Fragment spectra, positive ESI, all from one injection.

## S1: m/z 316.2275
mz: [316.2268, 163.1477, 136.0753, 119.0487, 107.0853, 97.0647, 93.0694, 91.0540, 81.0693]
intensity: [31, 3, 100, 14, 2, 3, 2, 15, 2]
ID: Ion formula C20H30NO2+; adduct and structure open. (p = 0.99). tR 13.1 min.

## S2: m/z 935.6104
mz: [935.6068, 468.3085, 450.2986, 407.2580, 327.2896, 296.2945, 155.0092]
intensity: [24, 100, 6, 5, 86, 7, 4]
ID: Ion formula C44H93N2O14P2+; adduct and structure open. Likely class: Glycerophospholipids. (p = 0.96). tR 13.3 min.

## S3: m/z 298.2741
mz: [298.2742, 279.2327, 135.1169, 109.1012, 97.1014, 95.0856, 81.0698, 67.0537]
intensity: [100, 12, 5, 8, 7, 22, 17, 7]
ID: Ion formula C18H36NO2+; adduct and structure open. (p = 1.00). tR 13.6 min.

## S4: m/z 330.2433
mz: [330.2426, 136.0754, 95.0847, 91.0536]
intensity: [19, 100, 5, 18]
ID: Ion formula C21H32NO2+; adduct and structure open. (p = 0.99). tR 13.7 min.
Candidates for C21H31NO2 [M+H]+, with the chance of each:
CC(C)C1CCC(C)(C)CC1CC(=O)NCC(=O)c1ccccc1 7%
CCCCC=CC1(CCCC)CCN(c2ccc(OC)cc2)C1=O 5%
CCCCC=CC1(CC(C)C)CCN(c2ccc(OC)cc2)C1=O 4%
not listed 84%

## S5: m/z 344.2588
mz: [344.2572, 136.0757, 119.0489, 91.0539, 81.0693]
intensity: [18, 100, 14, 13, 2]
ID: Ion formula C22H34NO2+; adduct and structure open. (p = 1.00). tR 14.3 min.

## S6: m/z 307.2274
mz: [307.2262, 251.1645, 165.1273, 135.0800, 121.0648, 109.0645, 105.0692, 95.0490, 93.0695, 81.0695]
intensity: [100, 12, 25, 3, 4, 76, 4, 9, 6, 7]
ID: Ion formula C19H31O3+; adduct and structure open. (p = 1.00). tR 14.5 min.

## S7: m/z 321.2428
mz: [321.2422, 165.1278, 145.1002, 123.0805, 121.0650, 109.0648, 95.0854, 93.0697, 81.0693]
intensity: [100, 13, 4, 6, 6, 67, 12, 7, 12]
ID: Ion formula C20H33O3+; adduct and structure open. (p = 1.00). tR 14.5 min.

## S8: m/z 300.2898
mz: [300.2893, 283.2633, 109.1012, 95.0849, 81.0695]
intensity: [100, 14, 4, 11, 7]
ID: Ion formula C18H38NO2+; adduct and structure open. (p = 1.00). tR 14.6 min.

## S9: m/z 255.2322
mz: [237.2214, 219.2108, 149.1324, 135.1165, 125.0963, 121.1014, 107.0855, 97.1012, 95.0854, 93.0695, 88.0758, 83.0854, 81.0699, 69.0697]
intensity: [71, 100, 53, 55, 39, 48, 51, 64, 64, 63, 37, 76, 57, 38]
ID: Ion formula C16H31O2+; adduct and structure open. (p = 1.00). tR 15.6 min.

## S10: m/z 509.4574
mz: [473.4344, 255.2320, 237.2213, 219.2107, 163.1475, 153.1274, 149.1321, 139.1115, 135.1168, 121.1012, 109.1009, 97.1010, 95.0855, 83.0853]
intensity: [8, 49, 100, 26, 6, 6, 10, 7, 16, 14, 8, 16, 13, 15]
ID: Ion formula C32H61O4+; adduct and structure open. (p = 0.99). tR 15.6 min.

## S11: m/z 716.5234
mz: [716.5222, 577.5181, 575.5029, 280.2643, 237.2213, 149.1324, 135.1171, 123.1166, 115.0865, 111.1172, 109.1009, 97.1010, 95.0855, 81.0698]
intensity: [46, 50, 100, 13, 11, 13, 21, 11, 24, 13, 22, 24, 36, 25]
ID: Level 3: PE 34:2 | C39H74NO8P | [M+H]+. tR 15.6 min.

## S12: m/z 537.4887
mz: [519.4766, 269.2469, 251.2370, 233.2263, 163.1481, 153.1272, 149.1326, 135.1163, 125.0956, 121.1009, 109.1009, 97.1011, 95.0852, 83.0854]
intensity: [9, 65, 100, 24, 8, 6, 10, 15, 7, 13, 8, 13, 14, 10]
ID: Ion formula C34H65O4+; adduct and structure open. Likely class: Fatty Acyls. (p = 1.00). tR 16.4 min.

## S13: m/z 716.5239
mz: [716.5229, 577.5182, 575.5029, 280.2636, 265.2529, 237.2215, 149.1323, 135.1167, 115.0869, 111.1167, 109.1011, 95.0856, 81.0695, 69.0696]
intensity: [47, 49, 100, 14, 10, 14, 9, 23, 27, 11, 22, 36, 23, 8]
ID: Level 3: PE 34:2 | C39H74NO8P | [M+H]+. tR 16.4 min.

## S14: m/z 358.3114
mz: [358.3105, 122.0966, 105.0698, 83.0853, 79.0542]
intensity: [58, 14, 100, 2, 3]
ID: Likely formula C24H39NO ([M+H]+, ion C24H40NO+). (p = 0.97). tR 16.9 min.

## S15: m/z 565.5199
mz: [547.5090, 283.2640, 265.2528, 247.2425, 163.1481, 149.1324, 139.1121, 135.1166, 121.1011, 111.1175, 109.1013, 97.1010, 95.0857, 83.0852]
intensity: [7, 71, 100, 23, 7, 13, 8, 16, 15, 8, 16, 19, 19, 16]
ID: Ion formula C36H69O4+; adduct and structure open. (p = 1.00). tR 17.1 min.

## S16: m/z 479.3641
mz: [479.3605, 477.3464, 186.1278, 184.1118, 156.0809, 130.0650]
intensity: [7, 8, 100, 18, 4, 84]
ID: Formula C31H46N2O2 ([M+H]+), rings plus double bonds: 10. No structure assigned. tR 17.1 min.

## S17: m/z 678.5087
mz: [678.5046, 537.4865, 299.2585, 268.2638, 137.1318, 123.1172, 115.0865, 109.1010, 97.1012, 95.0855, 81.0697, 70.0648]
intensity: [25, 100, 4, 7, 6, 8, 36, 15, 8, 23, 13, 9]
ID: phosphatidylethanolamine; PE 31:0; C36H72NO8P; [M+H]+. tR 17.2 min.

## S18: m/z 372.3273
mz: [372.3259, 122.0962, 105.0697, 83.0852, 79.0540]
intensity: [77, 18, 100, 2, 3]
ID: Likely formula C25H41NO ([M+H]+, ion C25H42NO+). Likely class: Benzene and substituted derivatives. (p = 0.97). tR 17.6 min.

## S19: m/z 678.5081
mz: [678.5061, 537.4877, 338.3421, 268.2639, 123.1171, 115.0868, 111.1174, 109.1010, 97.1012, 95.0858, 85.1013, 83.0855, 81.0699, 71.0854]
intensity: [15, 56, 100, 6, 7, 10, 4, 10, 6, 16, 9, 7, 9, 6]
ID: Level 3: PE 31:0 | C36H72NO8P | [M+H]+. tR 18.0 min.

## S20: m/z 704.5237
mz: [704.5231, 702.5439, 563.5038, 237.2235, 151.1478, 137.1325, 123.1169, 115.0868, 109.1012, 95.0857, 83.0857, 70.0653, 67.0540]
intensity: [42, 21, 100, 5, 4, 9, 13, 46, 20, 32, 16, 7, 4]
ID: [M+H]+ of PE 33:1, C38H74NO8P (rule-based lipid annotation). tR 18.0 min.

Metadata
Species: Vibrio
Mass spectrometer: impact II
Extract: Lyophilized
Strain: Of-T7-21
Medium: agar
Dataset: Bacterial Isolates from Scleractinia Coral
